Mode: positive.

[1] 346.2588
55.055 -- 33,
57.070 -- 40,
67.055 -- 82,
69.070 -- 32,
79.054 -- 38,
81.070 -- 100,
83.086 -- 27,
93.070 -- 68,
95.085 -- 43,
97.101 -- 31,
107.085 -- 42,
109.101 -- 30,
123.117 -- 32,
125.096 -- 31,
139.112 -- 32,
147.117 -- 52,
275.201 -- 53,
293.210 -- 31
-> Ion formula C18H36NO5+; adduct and structure open. Estimated probability 1.00. Elutes at 270 s.
Annotated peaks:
293.210 = C18H29O3+ (loss of 2 H2O + NH3)
275.201 = C18H27O2+ (loss of H9NO3)
147.117 = C11H15+ (loss of C7H21NO5)
139.112 = C9H15O+
125.096 = C8H13O+
123.117 = C9H15+
109.101 = C8H13+
107.085 = C8H11+
97.101 = C7H13+
95.085 = C7H11+
93.070 = C7H9+
83.086 = C6H11+
81.070 = C6H9+
79.054 = C6H7+
69.070 = C5H9+
67.055 = C5H7+
57.070 = C4H9+
55.055 = C4H7+

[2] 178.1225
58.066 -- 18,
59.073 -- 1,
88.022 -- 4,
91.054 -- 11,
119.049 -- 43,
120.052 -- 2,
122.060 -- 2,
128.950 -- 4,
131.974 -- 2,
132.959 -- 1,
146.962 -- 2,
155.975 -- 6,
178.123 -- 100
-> Ion formula C11H16NO+; adduct and structure open. Estimated probability 1.00. Elutes at 288 s.
Ranked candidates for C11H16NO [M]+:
(3-formylphenyl)methyl-trimethylazanium, C[N+](C)(C)Cc1cccc(C=O)c1, p=0.34
(2-formylphenyl)methyl-trimethylazanium, C[N+](C)(C)Cc1ccccc1C=O, p=0.27
trimethyl(phenacyl)azanium, C[N+](C)(C)CC(=O)c1ccccc1, p=0.16
(4-formylphenyl)methyl-trimethylazanium, C[N+](C)(C)Cc1ccc(C=O)cc1, p=0.04
other, p=0.19
Annotated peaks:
178.123 = C11H16NO+ (precursor)
122.060 = C7H8NO+ (loss of C4H8)
119.049 = C8H7O+ (loss of C3H9N)
91.054 = C7H7+ (loss of C4H9NO)
58.066 = C3H8N+ (loss of C8H8O)

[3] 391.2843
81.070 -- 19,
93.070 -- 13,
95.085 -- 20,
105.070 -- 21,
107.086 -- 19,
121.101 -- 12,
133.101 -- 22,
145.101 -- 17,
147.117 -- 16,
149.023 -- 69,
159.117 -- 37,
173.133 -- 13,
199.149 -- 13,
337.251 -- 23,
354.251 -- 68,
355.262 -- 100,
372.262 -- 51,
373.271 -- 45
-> Ion formula C24H39O4+; adduct and structure open. Likely class: Steroids and steroid derivatives. Estimated probability 1.00. Elutes at 288 s.
Annotated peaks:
355.262 = C24H35O2+ (loss of 2 H2O)
337.251 = C24H33O+ (loss of 3 H2O)
199.149 = C15H19+ (loss of C9H20O4)
173.133 = C13H17+
159.117 = C12H15+
149.023 = C8H5O3+
147.117 = C11H15+
145.101 = C11H13+
133.101 = C10H13+
121.101 = C9H13+
107.086 = C8H11+
105.070 = C8H9+
95.085 = C7H11+
93.070 = C7H9+
81.070 = C6H9+

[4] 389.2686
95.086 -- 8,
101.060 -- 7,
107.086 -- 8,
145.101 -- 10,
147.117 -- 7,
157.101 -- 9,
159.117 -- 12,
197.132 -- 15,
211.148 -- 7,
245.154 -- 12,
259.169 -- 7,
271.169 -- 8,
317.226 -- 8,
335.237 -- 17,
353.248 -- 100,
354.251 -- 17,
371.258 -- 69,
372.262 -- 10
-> Ion formula C24H37O4+; adduct and structure open. Likely class: Steroids and steroid derivatives. Estimated probability 1.00. Elutes at 289 s.
Annotated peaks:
371.258 = C24H35O3+ (loss of H2O)
353.248 = C24H33O2+ (loss of 2 H2O)
335.237 = C24H31O+ (loss of 3 H2O)
317.226 = C24H29+ (loss of H8O4)
271.169 = C18H23O2+ (loss of C6H14O2)
259.169 = C17H23O2+ (loss of C7H14O2)
245.154 = C16H21O2+ (loss of C8H16O2)
211.148 = C16H19+ (loss of C8H18O4)
197.132 = C15H17+ (loss of C9H20O4)
159.117 = C12H15+
157.101 = C12H13+
147.117 = C11H15+
145.101 = C11H13+
107.086 = C8H11+
101.060 = C5H9O2+
95.086 = C7H11+

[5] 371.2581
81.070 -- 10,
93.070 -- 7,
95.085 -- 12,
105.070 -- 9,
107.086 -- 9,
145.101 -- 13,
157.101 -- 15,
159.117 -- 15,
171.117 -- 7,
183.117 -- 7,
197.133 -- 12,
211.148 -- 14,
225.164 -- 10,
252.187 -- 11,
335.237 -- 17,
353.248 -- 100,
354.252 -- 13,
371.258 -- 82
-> Ion formula C24H35O3+; adduct and structure open. Likely class: Steroids and steroid derivatives. Possibly formed in the source. Estimated probability 1.00. Elutes at 290 s.
Annotated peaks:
371.258 = C24H35O3+ (precursor)
353.248 = C24H33O2+ (loss of H2O)
335.237 = C24H31O+ (loss of 2 H2O)
252.187 = C19H24+•
225.164 = C17H21+ (loss of C7H14O3)
211.148 = C16H19+ (loss of C8H16O3)
197.133 = C15H17+ (loss of C9H18O3)
183.117 = C14H15+ (loss of C10H20O3)
171.117 = C13H15+
159.117 = C12H15+
157.101 = C12H13+
145.101 = C11H13+
107.086 = C8H11+
105.070 = C8H9+
95.085 = C7H11+
93.070 = C7H9+
81.070 = C6H9+

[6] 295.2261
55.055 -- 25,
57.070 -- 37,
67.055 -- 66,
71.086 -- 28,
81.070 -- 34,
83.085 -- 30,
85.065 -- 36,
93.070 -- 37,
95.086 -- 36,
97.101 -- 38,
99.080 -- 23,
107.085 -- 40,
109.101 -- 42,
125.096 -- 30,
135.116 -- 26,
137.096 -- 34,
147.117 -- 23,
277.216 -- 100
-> Ion formula C18H31O3+; adduct and structure open. Estimated probability 1.00. Elutes at 292 s.
Annotated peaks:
277.216 = C18H29O2+ (loss of H2O)
147.117 = C11H15+ (loss of C7H16O3)
137.096 = C9H13O+ (loss of C9H18O2)
135.116 = C10H15+ (loss of C8H16O3)
125.096 = C8H13O+ (loss of C10H18O2)
109.101 = C8H13+ (loss of C10H18O3)
107.085 = C8H11+ (loss of C10H20O3)
99.080 = C6H11O+ (loss of C12H20O2)
97.101 = C7H13+ (loss of C11H18O3)
95.086 = C7H11+
93.070 = C7H9+
85.065 = C5H9O+
83.085 = C6H11+
81.070 = C6H9+
71.086 = C5H11+
67.055 = C5H7+
57.070 = C4H9+
55.055 = C4H7+

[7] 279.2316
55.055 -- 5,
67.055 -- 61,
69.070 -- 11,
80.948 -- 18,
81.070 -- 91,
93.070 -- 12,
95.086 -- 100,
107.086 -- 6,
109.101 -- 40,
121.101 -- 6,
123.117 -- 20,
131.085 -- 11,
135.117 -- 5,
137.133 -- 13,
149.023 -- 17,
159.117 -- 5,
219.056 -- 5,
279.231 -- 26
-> Ion formula C18H31O2+; adduct and structure open. Likely class: Fatty Acyls. Estimated probability 1.00. Elutes at 293 s.
Annotated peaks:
279.231 = C18H31O2+ (precursor)
137.133 = C10H17+ (loss of C8H14O2)
135.117 = C10H15+ (loss of C8H16O2)
131.085 = C10H11+ (loss of C8H20O2)
123.117 = C9H15+ (loss of C9H16O2)
121.101 = C9H13+ (loss of C9H18O2)
109.101 = C8H13+ (loss of C10H18O2)
107.086 = C8H11+ (loss of C10H20O2)
95.086 = C7H11+ (loss of C11H20O2)
93.070 = C7H9+ (loss of C11H22O2)
81.070 = C6H9+ (loss of C12H22O2)
69.070 = C5H9+
67.055 = C5H7+
55.055 = C4H7+

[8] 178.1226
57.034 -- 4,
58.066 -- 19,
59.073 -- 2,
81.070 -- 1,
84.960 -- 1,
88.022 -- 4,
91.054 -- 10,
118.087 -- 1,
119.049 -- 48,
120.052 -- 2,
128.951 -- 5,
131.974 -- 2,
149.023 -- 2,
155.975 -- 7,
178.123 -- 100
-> Ion formula C11H16NO+; adduct and structure open. Estimated probability 1.00. Elutes at 300 s.
Ranked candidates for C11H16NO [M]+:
(3-formylphenyl)methyl-trimethylazanium, C[N+](C)(C)Cc1cccc(C=O)c1, p=0.34
(2-formylphenyl)methyl-trimethylazanium, C[N+](C)(C)Cc1ccccc1C=O, p=0.27
trimethyl(phenacyl)azanium, C[N+](C)(C)CC(=O)c1ccccc1, p=0.16
(4-formylphenyl)methyl-trimethylazanium, C[N+](C)(C)Cc1ccc(C=O)cc1, p=0.04
other, p=0.19
Annotated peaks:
178.123 = C11H16NO+ (precursor)
119.049 = C8H7O+ (loss of C3H9N)
91.054 = C7H7+ (loss of C4H9NO)
58.066 = C3H8N+ (loss of C8H8O)
57.034 = C3H5O+ (loss of C8H11N)

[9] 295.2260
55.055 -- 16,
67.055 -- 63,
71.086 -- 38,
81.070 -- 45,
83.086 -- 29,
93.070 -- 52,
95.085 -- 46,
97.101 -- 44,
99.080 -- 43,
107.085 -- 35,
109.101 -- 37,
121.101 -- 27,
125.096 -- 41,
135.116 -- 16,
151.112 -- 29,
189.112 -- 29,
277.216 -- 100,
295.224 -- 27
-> Ion formula C18H31O3+; adduct and structure open. Estimated probability 1.00. Elutes at 304 s.
Annotated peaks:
295.224 = C18H31O3+ (precursor)
277.216 = C18H29O2+ (loss of H2O)
151.112 = C10H15O+ (loss of C8H16O2)
135.116 = C10H15+ (loss of C8H16O3)
125.096 = C8H13O+ (loss of C10H18O2)
121.101 = C9H13+ (loss of C9H18O3)
109.101 = C8H13+ (loss of C10H18O3)
107.085 = C8H11+ (loss of C10H20O3)
99.080 = C6H11O+ (loss of C12H20O2)
97.101 = C7H13+ (loss of C11H18O3)
95.085 = C7H11+
93.070 = C7H9+
83.086 = C6H11+
81.070 = C6H9+
71.086 = C5H11+
67.055 = C5H7+
55.055 = C4H7+

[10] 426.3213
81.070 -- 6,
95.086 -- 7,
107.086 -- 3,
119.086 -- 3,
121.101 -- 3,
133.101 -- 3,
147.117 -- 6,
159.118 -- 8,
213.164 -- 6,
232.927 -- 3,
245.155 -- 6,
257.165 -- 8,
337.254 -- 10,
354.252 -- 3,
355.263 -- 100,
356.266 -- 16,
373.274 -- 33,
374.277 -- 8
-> Level 3: C24H40O5 | [M+NH4]+ | cholic acid or isomer | CC(CCC(=O)O)C1CCC2C3C(O)CC4CC(O)CCC4(C)C3CC(O)C12C. (Lipids and lipid-like molecules > Steroids and steroid derivatives). Elutes at 305 s.
Annotated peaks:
373.274 = C24H37O3+ (loss of 2 H2O + NH3)
355.263 = C24H35O2+ (loss of H9NO3)
337.254 = C24H33O+ (loss of H11NO4)
213.164 = C16H21+
159.118 = C12H15+
147.117 = C11H15+
133.101 = C10H13+
121.101 = C9H13+
119.086 = C9H11+
107.086 = C8H11+
95.086 = C7H11+
81.070 = C6H9+

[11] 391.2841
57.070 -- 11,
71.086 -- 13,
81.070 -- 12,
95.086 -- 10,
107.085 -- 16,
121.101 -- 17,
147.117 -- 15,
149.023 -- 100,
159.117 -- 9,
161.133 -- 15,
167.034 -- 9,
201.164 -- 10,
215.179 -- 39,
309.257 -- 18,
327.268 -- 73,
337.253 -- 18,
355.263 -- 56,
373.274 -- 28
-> Ion formula C24H39O4+; adduct and structure open. Likely class: Steroids and steroid derivatives. Estimated probability 1.00. Elutes at 311 s.
Ranked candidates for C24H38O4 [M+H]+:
3alpha,12beta-Dihydroxy-5beta-chol-9(11)-en-24-oic Acid, CC(CCC(=O)O)C1CCC2C3CCC4CC(O)CCC4(C)C3=CC(O)C12C, p=0.12
CCCC(C)C1C(=O)C(O)C2C3CCC4CCCCC4(C(=O)O)C3CCC12C, p=0.05
3beta-Hydroxy-11-oxo-5beta-cholan-24-oic Acid, CC(CCC(=O)O)C1CCC2C3CCC4CC(O)CCC4(C)C3C(=O)CC12C, p=0.04
other, p=0.79
Annotated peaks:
373.274 = C24H37O3+ (loss of H2O)
355.263 = C24H35O2+ (loss of 2 H2O)
337.253 = C24H33O+ (loss of 3 H2O)
327.268 = C23H35O+ (loss of CH2O2 + H2O)
309.257 = C23H33+ (loss of CH6O4)
215.179 = C16H23+ (loss of C8H16O4)
201.164 = C15H21+ (loss of C9H18O4)
167.034 = C8H7O4+
161.133 = C12H17+
159.117 = C12H15+
149.023 = C8H5O3+
147.117 = C11H15+
121.101 = C9H13+
107.085 = C8H11+
95.086 = C7H11+
81.070 = C6H9+
71.086 = C5H11+
57.070 = C4H9+

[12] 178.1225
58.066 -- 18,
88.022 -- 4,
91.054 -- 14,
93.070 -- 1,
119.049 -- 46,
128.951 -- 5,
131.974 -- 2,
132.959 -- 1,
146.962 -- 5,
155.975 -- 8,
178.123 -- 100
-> Ion formula C11H16NO+; adduct and structure open. Estimated probability 1.00. Elutes at 312 s.
Ranked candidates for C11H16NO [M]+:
(2-formylphenyl)methyl-trimethylazanium, C[N+](C)(C)Cc1ccccc1C=O, p=0.28
trimethyl(phenacyl)azanium, C[N+](C)(C)CC(=O)c1ccccc1, p=0.17
(3-formylphenyl)methyl-trimethylazanium, C[N+](C)(C)Cc1cccc(C=O)c1, p=0.11
(4-formylphenyl)methyl-trimethylazanium, C[N+](C)(C)Cc1ccc(C=O)cc1, p=0.07
other, p=0.37
Annotated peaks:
178.123 = C11H16NO+ (precursor)
119.049 = C8H7O+ (loss of C3H9N)
91.054 = C7H7+ (loss of C4H9NO)
58.066 = C3H8N+ (loss of C8H8O)

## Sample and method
Organism or sample type: Mus musculus
Mass spectrometer: Q Exactive
Preparation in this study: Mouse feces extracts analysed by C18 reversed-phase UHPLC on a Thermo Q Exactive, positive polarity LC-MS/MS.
Sample metadata: medium: high-fat diet; genotype: Fpr1 knockout; material: feces
Data set: SEED - Fpr1
Accession: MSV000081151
